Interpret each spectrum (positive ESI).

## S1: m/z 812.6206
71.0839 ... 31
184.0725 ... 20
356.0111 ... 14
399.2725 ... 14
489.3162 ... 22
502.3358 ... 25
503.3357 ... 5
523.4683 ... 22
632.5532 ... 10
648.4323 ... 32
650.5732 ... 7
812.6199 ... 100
[M+H]+ of PC 38:3, C46H86NO8P (rule-based lipid annotation). Sum composition; the individual chains are not resolved. Elutes at 11.5 min.
Peak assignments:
- 184.0725 = C5H15NO4P+
- 650.5732 = C40H76NO5+
- 812.6199 = C46H87NO8P+ (precursor)

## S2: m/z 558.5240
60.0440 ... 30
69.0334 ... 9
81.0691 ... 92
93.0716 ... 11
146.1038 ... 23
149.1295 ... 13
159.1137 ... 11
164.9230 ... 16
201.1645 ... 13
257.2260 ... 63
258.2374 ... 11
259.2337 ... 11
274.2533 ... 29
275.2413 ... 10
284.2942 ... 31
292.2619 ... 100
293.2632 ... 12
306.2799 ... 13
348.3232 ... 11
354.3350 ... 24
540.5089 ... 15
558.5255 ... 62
The ion is C37H68NO2+. Confidence 0.91. Elutes at 11.7 min.
Peak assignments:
- 60.0440 = C2H6NO+
- 69.0334 = C4H5O+
- 81.0691 = C6H9+
- 201.1645 = C15H21+
- 257.2260 = C19H29+
- 274.2533 = C19H32N+
- 284.2942 = C18H38NO+
- 292.2619 = C19H34NO+
- 306.2799 = C20H36NO+
- 354.3350 = C22H44NO2+
- 558.5255 = C37H68NO2+ (precursor)

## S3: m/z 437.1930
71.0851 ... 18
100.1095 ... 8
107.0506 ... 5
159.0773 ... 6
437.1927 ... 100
The ion is C24H30NaO6+. Confidence 0.91. Elutes at 11.9 min.
Peak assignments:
- 71.0851 = C5H11+
- 159.0773 = C9H12NaO+
- 437.1927 = C24H30NaO6+ (precursor)

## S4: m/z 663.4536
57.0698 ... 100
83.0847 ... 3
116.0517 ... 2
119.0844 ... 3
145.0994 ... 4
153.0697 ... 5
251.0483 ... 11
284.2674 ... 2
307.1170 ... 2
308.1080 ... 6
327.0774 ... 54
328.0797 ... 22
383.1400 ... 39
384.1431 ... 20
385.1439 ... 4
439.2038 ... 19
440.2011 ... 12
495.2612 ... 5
C42H64O4P+; most likely C42H63O4P as [M+H]+. No structure assigned. Confidence 0.95. Elutes at 11.9 min.
Candidates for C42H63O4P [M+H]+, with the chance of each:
- Tris(2,4-di-tert-butylphenyl)phosphate, CC(C)(C)c1ccc(OP(=O)(Oc2ccc(C(C)(C)C)cc2C(C)(C)C)Oc2ccc(C(C)(C)C)cc2C(C)(C)C)c(C(C)(C)C)c1 (0.46)
- tris[2-(2,4,4-trimethylpentan-2-yl)phenyl] phosphate, CC(C)(C)CC(C)(C)c1ccccc1OP(=O)(Oc1ccccc1C(C)(C)CC(C)(C)C)Oc1ccccc1C(C)(C)CC(C)(C)C (0.05)
- none of these (0.49)
Peak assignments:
- 57.0698 = C4H9+
- 153.0697 = C12H9+
- 327.0774 = C18H16O4P+
- 383.1400 = C22H24O4P+
- 439.2038 = C26H32O4P+

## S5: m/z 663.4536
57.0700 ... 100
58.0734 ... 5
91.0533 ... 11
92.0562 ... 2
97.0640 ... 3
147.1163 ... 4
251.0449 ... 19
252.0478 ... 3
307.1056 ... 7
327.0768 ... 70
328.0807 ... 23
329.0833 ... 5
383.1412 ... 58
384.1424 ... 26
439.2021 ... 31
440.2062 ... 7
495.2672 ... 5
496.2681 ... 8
C42H64O4P+; most likely C42H63O4P as [M+H]+. No structure assigned. Confidence 0.96. Elutes at 11.9 min.
Candidates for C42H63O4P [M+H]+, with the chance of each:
- Tris(2,4-di-tert-butylphenyl)phosphate, CC(C)(C)c1ccc(OP(=O)(Oc2ccc(C(C)(C)C)cc2C(C)(C)C)Oc2ccc(C(C)(C)C)cc2C(C)(C)C)c(C(C)(C)C)c1 (0.47)
- tris[2-(2,4,4-trimethylpentan-2-yl)phenyl] phosphate, CC(C)(C)CC(C)(C)c1ccccc1OP(=O)(Oc1ccccc1C(C)(C)CC(C)(C)C)Oc1ccccc1C(C)(C)CC(C)(C)C (0.05)
- none of these (0.48)
Peak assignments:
- 57.0700 = C4H9+
- 91.0533 = C7H7+
- 327.0768 = C18H16O4P+
- 383.1412 = C22H24O4P+
- 439.2021 = C26H32O4P+
- 495.2672 = C30H40O4P+

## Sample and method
Source: Tunicata
Acquired on: 6545 Q-TOF LC/MS
Preparation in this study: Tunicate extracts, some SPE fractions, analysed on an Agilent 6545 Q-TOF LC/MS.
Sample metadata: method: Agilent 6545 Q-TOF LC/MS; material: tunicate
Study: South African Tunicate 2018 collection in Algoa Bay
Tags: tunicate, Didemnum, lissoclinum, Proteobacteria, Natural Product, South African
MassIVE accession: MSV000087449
